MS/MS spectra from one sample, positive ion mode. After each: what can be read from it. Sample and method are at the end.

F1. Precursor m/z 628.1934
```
[133.087,5.1] C6H13O3+
[149.045,5.3] C5H9O5+
[167.055,8.8] C5H11O6+
[207.033,6.2]
[223.063,47.6]
[224.064,13.5]
[225.044,30.4]
[226.045,6.6]
[227.032,5.1] C13H7O4+
[266.997,5.5] C7H7O11+
[281.051,13.7] C9H13O10+
[285.010,28.8] C7H9O12+
[286.006,8.6] C6H8NO12+
[287.012,4.0]
[297.084,7.0] C10H17O10+
[299.063,63.1] C9H15O11+
[300.064,18.7]
[301.058,8.6]
[303.024,5.2]
[304.024,6.3]
[341.018,6.1] C6H13O16+
[342.019,3.4]
[343.017,3.2]
[355.069,100.0]
[356.071,31.3]
[357.069,10.9] C11H17O13+
[359.027,18.4]
[360.030,7.8]
[361.022,4.4]
[371.099,14.5] C16H19O10+
[372.102,11.6]
[373.083,10.7]
[374.086,5.0]
[375.080,5.0]
[429.089,9.1] C14H21O15+
[430.090,3.9]
```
Level 4: C27H34NO16+. Elutes at 12.4 min.

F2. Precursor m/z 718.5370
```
[107.084,9.9] C8H11+
[125.133,7.6] C9H17+
[181.081,6.3]
[208.988,6.3]
[237.158,6.8]
[237.219,7.1] C16H29O+
[238.225,6.3]
[239.241,13.1]
[240.234,13.2] C15H30NO+
[245.109,6.5]
[255.249,7.3]
[265.246,14.1]
[273.066,9.9] C15H14O3P+
[280.263,11.2] C18H34NO+
[294.135,9.6] C15H20NO5+
[296.099,9.2]
[305.099,7.1]
[308.302,10.1]
[327.151,7.2]
[339.289,9.8] C21H39O3+
[359.034,6.7]
[374.268,7.1] C23H36NO3+
[394.160,6.3]
[443.062,8.2]
[490.210,8.2]
[543.255,6.3]
[563.488,7.1]
[575.505,50.3] C37H67O4+
[576.505,25.5]
[577.149,6.6]
[577.519,100.0] C37H69O4+
[578.523,83.8] C33H73NO4P+
[579.521,15.1]
[647.427,7.0]
[697.353,6.3]
[715.511,12.7]
```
Lipid: PE 34:1 (C39H76NO8P, [M+H]+). Sum composition; the individual chains are not resolved. Elutes at 12.2 min.

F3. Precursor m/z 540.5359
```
[120.011,6.4]
[133.089,5.6]
[173.102,4.5]
[179.066,5.2]
[181.142,5.2]
[185.086,4.3]
[215.012,4.9]
[226.044,6.3]
[235.090,4.3]
[241.209,4.6]
[251.084,4.8]
[256.261,64.1] C16H34NO+
[257.267,13.6]
[269.977,6.5]
[274.275,10.1] C16H36NO2+
[280.146,4.3]
[281.293,8.5]
[282.241,7.5] C17H32NO2+
[282.277,92.2] C18H36NO+
[283.265,51.0] C18H35O2+
[284.291,34.7]
[285.298,17.8]
[299.306,18.2]
[300.313,6.6]
[311.294,64.6] C20H39O2+
[312.295,9.1]
[313.961,5.7]
[331.070,4.6]
[362.233,4.2]
[372.036,5.1]
[411.142,5.6]
[461.275,5.5]
[462.277,12.0]
[537.464,4.3]
[538.393,5.7]
[540.534,100.0] C34H70NO3+ precursor
```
Ion formula C34H70NO3+; adduct and structure open. Confidence 0.99. Elutes at 11.6 min.

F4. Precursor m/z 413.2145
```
[150.095,2.6]
[154.086,2.8]
[156.098,2.2]
[162.075,4.6] C6H12NO4+
[198.113,15.9] C10H16NO3+
[214.107,3.7]
[216.121,100.0] C10H18NO4+
[217.125,13.6]
[218.127,2.0]
[232.119,5.1] C10H18NO5+
[234.133,32.7] C10H20NO5+
[235.137,6.5]
[288.107,2.2]
[293.167,3.7]
[306.117,3.9]
[307.123,2.7]
[341.172,2.7]
[359.180,5.0] C16H27N2O7+ (3 H2O lost)
[377.194,12.2] C16H29N2O8+ (2 H2O lost)
[378.199,4.4]
[395.203,7.0] C16H31N2O9+ (H2O lost)
[396.211,3.9]
[413.217,27.3] C16H33N2O10+ precursor
```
Likely formula C16H32N2O10 ([M+H]+, ion C16H33N2O10+). Class: Organooxygen compounds. Confidence 0.93. Elutes at 1.1 min.
Chance of each structure for C16H32N2O10 [M+H]+: O=C(CNCCCCNCC(=O)C(O)C(O)C(O)CO)C(O)C(O)C(O)CO (in silico): 0.06; OC1COC(O)(CNCCCCNCC2(O)OCC(O)C(O)C2O)C(O)C1O (in silico): 0.05; something else: 0.89

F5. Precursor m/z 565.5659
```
[120.079,2.7]
[121.081,2.5]
[127.096,3.7]
[134.066,2.7]
[147.078,2.5]
[158.085,3.2]
[210.019,2.5]
[215.140,2.4]
[241.099,2.5]
[245.094,2.3]
[281.296,10.9] C18H37N2+
[282.280,100.0] C18H36NO+
[283.282,20.3]
[283.332,2.8]
[299.305,22.7] C18H39N2O+
[300.301,3.0]
[306.052,3.1]
[309.331,8.5]
[310.312,80.9] C20H40NO+
[311.313,16.0]
[312.315,3.1]
[327.337,14.3] C20H43N2O+
[328.347,3.4]
[335.090,2.7]
[345.028,2.8]
[363.246,2.4]
[369.186,2.6]
[417.175,2.4]
[437.121,2.7]
[477.204,3.4]
[505.232,3.3]
[519.498,2.7]
[522.222,2.7]
[525.204,2.5]
[529.200,2.3]
[549.407,2.8]
```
Likely formula C36H72N2O2 ([M+H]+, ion C36H73N2O2+). Confidence 0.96. Elutes at 11.5 min.
Chance of each structure for C36H72N2O2 [M+H]+: N-[2-(hexadecanoylamino)ethyl]octadecanamide, CCCCCCCCCCCCCCCCCC(=O)NCCNC(=O)CCCCCCCCCCCCCCC: 0.55; something else: 0.45

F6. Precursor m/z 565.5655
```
[280.263,2.1]
[281.295,15.0] C18H37N2+
[282.280,100.0] C18H36NO+
[283.284,13.7]
[284.283,4.0]
[299.302,18.7] C18H39N2O+
[300.307,3.8]
[309.324,12.1] C20H41N2+
[310.312,97.2] C20H40NO+
[311.315,11.4]
[327.337,22.6] C20H43N2O+
[346.171,2.6]
[507.264,2.1]
[526.255,2.0]
[565.564,5.2] C36H73N2O2+ precursor
```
Likely formula C36H72N2O2 ([M+H]+, ion C36H73N2O2+). Confidence 0.98. Elutes at 12.7 min.
Chance of each structure for C36H72N2O2 [M+H]+: N-[2-(hexadecanoylamino)ethyl]octadecanamide, CCCCCCCCCCCCCCCCCC(=O)NCCNC(=O)CCCCCCCCCCCCCCC: 0.56; something else: 0.44

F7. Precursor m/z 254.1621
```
[98.060,3.0]
[99.062,6.8]
[119.064,4.8]
[123.099,3.5]
[125.070,10.4]
[126.073,5.0]
[127.087,2.9]
[155.082,23.6] C7H11N2O2+ (C4H9N3 lost)
[166.142,3.0]
[167.083,3.5]
[167.118,9.5] C9H15N2O+ (C2H5N3O lost)
[168.114,2.9]
[174.988,3.9]
[194.126,4.3]
[195.112,100.0] C10H15N2O2+ (CH5N3 lost)
[196.118,14.7]
[208.100,2.8]
[235.023,2.7]
[235.077,2.7]
[254.164,11.3] C11H20N5O2+ precursor
```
Likely formula C11H19N5O2 ([M+H]+, ion C11H20N5O2+). Confidence 0.95. Elutes at 6.9 min.
Chance of each structure for C11H19N5O2 [M+H]+: Verpacamide A, NC(N)=NCCCC1NC(=O)C2CCCN2C1=O: 0.39; something else: 0.61

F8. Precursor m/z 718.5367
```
[95.085,6.8] C7H11+
[97.101,9.5] C7H13+
[109.100,3.5]
[117.106,3.3]
[118.097,2.8]
[121.107,2.7]
[123.118,3.5]
[137.133,9.3] C10H17+
[165.171,2.8]
[180.032,2.9]
[237.220,6.5] C16H29O+
[265.249,6.5]
[280.260,3.2]
[282.275,7.4]
[283.148,2.8]
[291.192,2.9]
[308.287,6.5]
[311.254,3.5]
[313.275,5.7] C19H37O3+
[314.285,2.9]
[321.238,3.6]
[330.061,4.1]
[339.298,3.5]
[340.288,3.3]
[355.131,2.7]
[408.174,3.6]
[496.184,3.1]
[531.234,2.7]
[563.519,4.2] C33H72O4P+
[564.509,2.7]
[575.502,78.8]
[576.504,31.1]
[577.521,100.0] C37H69O4+
[578.524,28.7]
[579.525,9.1]
[716.246,3.9]
```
PE 34:1, C39H76NO8P, [M+H]+; phosphatidylethanolamine by its class-specific fragments. Elutes at 11.0 min.

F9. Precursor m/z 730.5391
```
[107.086,4.9] C8H11+
[109.100,5.6] C8H13+
[111.117,5.0] C8H15+
[117.091,3.4]
[135.116,10.1] C10H15+
[136.065,8.6]
[152.067,3.6]
[162.086,3.8]
[163.144,3.5]
[183.110,3.6]
[184.082,3.5]
[209.053,3.6]
[233.228,4.4] C17H29+
[245.065,4.4]
[265.254,19.6] C18H33O+
[268.144,3.5]
[270.128,3.6]
[294.271,8.6]
[310.039,3.4]
[315.133,15.7]
[316.158,4.2]
[316.236,4.5]
[323.300,4.2]
[325.288,4.3] C24H37+
[339.296,3.9]
[340.103,5.3]
[369.243,3.5]
[396.132,4.2]
[496.169,3.9]
[501.241,3.7]
[589.440,5.0]
[589.521,100.0] C38H69O4+
[590.521,46.4]
[591.496,5.5]
[591.531,4.2]
[592.535,6.5]
```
phosphatidylethanolamine; PE 35:2; C40H76NO8P; [M+H]+. Elutes at 10.9 min.

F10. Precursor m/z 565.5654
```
[281.296,19.4] C18H37N2+
[282.281,98.6] C18H36NO+
[283.284,16.9]
[284.290,2.4]
[299.305,18.4] C18H39N2O+
[300.313,3.0]
[309.328,12.8] C20H41N2+
[310.311,100.0] C20H40NO+
[311.315,22.6]
[327.340,12.5] C20H43N2O+
[328.342,3.6]
[565.567,6.1] C36H73N2O2+ precursor
```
Likely formula C36H72N2O2 ([M+H]+, ion C36H73N2O2+). Confidence 0.99. Elutes at 12.2 min.
Chance of each structure for C36H72N2O2 [M+H]+: N-[2-(hexadecanoylamino)ethyl]octadecanamide, CCCCCCCCCCCCCCCCCC(=O)NCCNC(=O)CCCCCCCCCCCCCCC: 0.57; something else: 0.43

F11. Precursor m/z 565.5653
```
[281.294,13.7] C18H37N2+
[282.279,93.9] C18H36NO+
[283.283,23.1]
[299.306,17.2] C18H39N2O+
[300.311,2.9]
[309.324,15.9] C20H41N2+
[310.311,100.0] C20H40NO+
[311.311,16.4]
[327.335,10.9] C20H43N2O+
[328.343,2.6]
[565.567,2.2] C36H73N2O2+ precursor
```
Likely formula C36H72N2O2 ([M+H]+, ion C36H73N2O2+). Class: Fatty Acyls. Confidence 0.98. Elutes at 11.6 min.
Chance of each structure for C36H72N2O2 [M+H]+: N-[2-(hexadecanoylamino)ethyl]octadecanamide, CCCCCCCCCCCCCCCCCC(=O)NCCNC(=O)CCCCCCCCCCCCCCC: 0.56; something else: 0.44

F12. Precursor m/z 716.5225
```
[136.061,8.3] C4H10NO4+
[141.054,6.9] C7H9O3+
[149.089,5.7]
[155.074,10.4]
[173.140,8.1]
[199.180,5.9]
[215.110,6.7]
[219.211,7.2] C16H27+
[220.093,6.7]
[228.101,6.1]
[238.223,7.0]
[243.131,7.7]
[245.090,6.3]
[245.114,7.4] C8H22O6P+
[267.064,6.4]
[280.258,10.7]
[311.266,7.9]
[311.306,6.2]
[320.016,5.9]
[330.059,10.0]
[339.300,10.6]
[343.050,6.3]
[362.200,5.9]
[365.218,7.0]
[375.152,8.1]
[401.141,6.4]
[413.156,8.4]
[421.262,6.3]
[432.165,7.8]
[462.321,5.7]
[526.145,6.2]
[575.503,100.0] C37H67O4+
[576.514,29.1]
[577.519,98.5] C37H69O4+
[578.519,24.6]
[579.534,6.0] C37H71O4+
```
Fragments are those of a phosphatidylethanolamine. Mass fits PE 34:2, C39H74NO8P, as [M+H]+. Only the total of carbons and double bonds is known. Elutes at 10.6 min.

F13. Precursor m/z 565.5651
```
[281.296,15.5] C18H37N2+
[282.279,100.0] C18H36NO+
[283.281,16.4]
[284.287,2.2]
[299.305,14.7] C18H39N2O+
[300.309,2.8]
[309.325,12.6] C20H41N2+
[310.310,94.6] C20H40NO+
[311.311,15.7]
[312.321,3.4]
[327.338,20.6] C20H43N2O+
[328.337,5.8]
```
Likely formula C36H72N2O2 ([M+H]+, ion C36H73N2O2+). Confidence 0.99. Elutes at 11.9 min.
Chance of each structure for C36H72N2O2 [M+H]+: N-[2-(hexadecanoylamino)ethyl]octadecanamide, CCCCCCCCCCCCCCCCCC(=O)NCCNC(=O)CCCCCCCCCCCCCCC: 0.57; something else: 0.43

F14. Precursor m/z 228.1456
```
[97.035,2.5]
[98.059,19.6]
[99.057,7.4] C4H7N2O+
[110.073,3.2]
[112.040,2.6]
[113.091,4.7]
[116.079,2.9]
[124.078,2.4]
[127.055,2.5]
[131.085,2.5]
[136.075,3.7]
[138.057,2.4]
[141.065,25.7] C6H9N2O2+ (C3H9N3 lost)
[141.101,65.0]
[142.066,7.6]
[142.106,7.1]
[143.111,4.1]
[147.049,2.1]
[156.081,2.1]
[156.113,2.5]
[166.945,3.7]
[169.098,100.0] C8H13N2O2+ (CH5N3 lost)
[170.098,6.8]
[171.105,3.2]
[173.082,2.1]
[177.089,2.5]
[181.099,2.9]
[182.056,2.4]
[183.119,2.1]
[185.099,2.2]
[196.063,5.0]
[199.113,2.2]
[211.076,5.8]
[211.119,3.8]
[212.950,2.6]
[228.146,12.1] C9H18N5O2+ precursor
```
Likely formula C9H17N5O2 ([M+H]+, ion C9H18N5O2+). Confidence 0.95. Elutes at 2.0 min.
Chance of each structure for C9H17N5O2 [M+H]+: CC1NC(=O)C(CCCNC(=N)N)NC1=O (in silico): 0.15; something else: 0.85

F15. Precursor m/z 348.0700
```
[98.981,7.0]
[105.072,4.7]
[106.035,4.7]
[113.064,5.7]
[120.080,4.9] C8H10N+
[135.031,5.4]
[136.063,100.0]
[137.040,11.4]
[137.066,10.6]
[141.062,4.6]
[144.082,3.9]
[152.067,5.5] C3H10N3O4+
[153.050,6.1]
[156.105,4.2]
[158.116,4.9]
[161.065,4.5]
[161.108,4.0]
[164.993,10.4]
[176.995,5.6]
[182.098,5.6]
[187.081,5.0] C6H11N4O3+
[189.084,5.2]
[190.091,4.5] C5H12N5O3+
[210.092,4.4]
[216.114,4.4]
[227.101,4.1]
[227.151,7.5]
[229.096,4.6]
[236.130,5.6]
[252.162,4.4]
[269.183,4.5]
[281.082,3.9]
[286.155,4.4]
[293.180,4.7]
[300.167,7.1]
[348.066,4.6] C10H15N5O7P+ precursor
```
3'-AMP, Nc1ncnc2c1ncn2C1OC(CO)C(OP(=O)(O)O)C1O or a close isomer (C10H14N5O7P, [M+H]+). Confidence 0.93. Elutes at 9.8 min.
Chance of each structure for C10H14N5O7P [M+H]+: 2'-Adenylic acid, Nc1ncnc2c1ncn2C1OC(CO)C(O)C1OP(=O)(O)O: 0.30; 3'-AMP, Nc1ncnc2c1ncn2C1OC(CO)C(OP(=O)(O)O)C1O: 0.27; Nc1ncnc2c1ncn2C1(O)OCC(OCP(=O)(O)O)C1O: 0.04; Nc1ncnc2c1ncn2C1(P(=O)(O)O)OC(CO)C(O)C1O: 0.04; Nc1ncnc2c1ncn2C1OC(CO)C2OP(O)(O)(O)OC21: 0.04; something else: 0.31

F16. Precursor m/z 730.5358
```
[95.084,3.1]
[107.084,3.5]
[111.115,4.5]
[121.101,5.1] C9H13+
[123.049,3.7]
[149.136,3.6]
[151.144,3.3]
[161.118,2.7]
[163.146,5.8] C12H19+
[168.085,4.6]
[169.134,3.0]
[175.144,4.0]
[177.159,4.6]
[197.079,13.8] C10H13O4+
[198.095,2.7]
[247.251,5.4]
[250.142,3.4]
[251.233,2.9]
[265.258,3.4]
[274.104,2.8]
[283.145,2.8]
[294.281,4.2] C19H36NO+
[295.273,3.0]
[325.274,6.1] C20H37O3+
[339.278,2.8]
[441.293,3.0]
[445.168,2.7]
[563.517,3.3]
[564.504,3.6]
[589.517,100.0] C38H69O4+
[590.522,46.9]
[591.518,8.8]
[727.501,3.6]
[727.561,3.6]
[728.457,3.0]
[728.985,4.0]
```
phosphatidylethanolamine; PE 35:2; C40H76NO8P; [M+H]+. Sum composition; the individual chains are not resolved. Elutes at 12.2 min.

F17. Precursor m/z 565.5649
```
[281.293,12.7] C18H37N2+
[282.279,89.3] C18H36NO+
[283.282,20.5]
[299.307,14.1] C18H39N2O+
[300.302,6.3]
[309.327,13.4] C20H41N2+
[310.311,100.0] C20H40NO+
[311.021,2.1]
[311.315,18.3]
[327.338,11.5] C20H43N2O+
[328.332,2.3]
[563.337,2.5]
[565.560,5.6] C36H73N2O2+ precursor
```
Likely formula C36H72N2O2 ([M+H]+, ion C36H73N2O2+). Confidence 0.98. Elutes at 13.2 min.
Chance of each structure for C36H72N2O2 [M+H]+: N-[2-(hexadecanoylamino)ethyl]octadecanamide, CCCCCCCCCCCCCCCCCC(=O)NCCNC(=O)CCCCCCCCCCCCCCC: 0.56; something else: 0.44

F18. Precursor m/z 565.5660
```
[154.088,3.9]
[157.123,3.9]
[195.114,3.1]
[205.195,3.9]
[215.047,4.3]
[221.085,3.1]
[249.185,3.4]
[249.963,4.1]
[250.068,2.9]
[263.061,3.1]
[277.086,3.2]
[281.301,13.2]
[282.280,97.9] C18H36NO+
[283.281,22.8]
[284.280,3.8]
[295.149,3.5]
[299.305,16.7] C18H39N2O+
[300.310,4.8]
[309.326,18.3] C20H41N2+
[310.310,100.0] C20H40NO+
[311.315,34.8]
[312.310,5.1]
[327.340,20.5] C20H43N2O+
[328.341,6.2]
[377.220,2.9]
[403.095,3.5]
[406.131,3.6]
[476.179,3.6]
[477.203,3.2]
[482.281,3.3]
[517.277,4.5]
[521.297,3.2]
[529.265,3.1]
[562.339,6.0]
[562.413,2.9]
[565.573,5.8] C36H73N2O2+ precursor
```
Likely formula C36H72N2O2 ([M+H]+, ion C36H73N2O2+). Confidence 0.96. Elutes at 13.7 min.
Chance of each structure for C36H72N2O2 [M+H]+: N-[2-(hexadecanoylamino)ethyl]octadecanamide, CCCCCCCCCCCCCCCCCC(=O)NCCNC(=O)CCCCCCCCCCCCCCC: 0.55; something else: 0.45

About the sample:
Source given for the study: Colostethus panamansis
Acquired on: maXis
Study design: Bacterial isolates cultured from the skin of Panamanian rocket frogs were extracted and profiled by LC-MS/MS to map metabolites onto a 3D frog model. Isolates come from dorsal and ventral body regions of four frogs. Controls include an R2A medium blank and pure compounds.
Medium: R2A broth
Extract: ethyl acetate
Setting: dorsal skin
Dataset: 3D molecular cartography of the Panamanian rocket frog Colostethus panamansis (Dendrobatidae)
